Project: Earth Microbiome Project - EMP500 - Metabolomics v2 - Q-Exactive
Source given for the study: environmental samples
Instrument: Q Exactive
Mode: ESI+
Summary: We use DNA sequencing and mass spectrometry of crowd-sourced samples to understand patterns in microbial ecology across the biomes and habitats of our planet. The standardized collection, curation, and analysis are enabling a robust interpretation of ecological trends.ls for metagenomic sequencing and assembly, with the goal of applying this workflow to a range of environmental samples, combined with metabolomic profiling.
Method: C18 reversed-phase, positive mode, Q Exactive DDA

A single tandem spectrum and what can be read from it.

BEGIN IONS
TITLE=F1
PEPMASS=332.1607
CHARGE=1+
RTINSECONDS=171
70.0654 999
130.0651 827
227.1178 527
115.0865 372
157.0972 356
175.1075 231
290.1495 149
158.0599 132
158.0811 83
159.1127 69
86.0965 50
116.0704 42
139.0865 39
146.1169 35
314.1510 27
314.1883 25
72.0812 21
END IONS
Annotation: Level 4: C17H21N3O4 | [M+H]+.
Fragment ions: 70.0654 = C4H8N+ | 86.0965 = C5H12N+ | 115.0865 = C5H11N2O+ | 116.0704 = C5H10NO2+ | 130.0651 = C9H8N+ | 157.0972 = C7H13N2O2+ | 158.0599 = C10H8NO+ | 158.0811 = C7H12NO3+ | 159.1127 = C7H15N2O2+ | 175.1075 = C7H15N2O3+ | 227.1178 = C14H15N2O+ | 290.1495 = C15H20N3O3+ loss of C2H2O
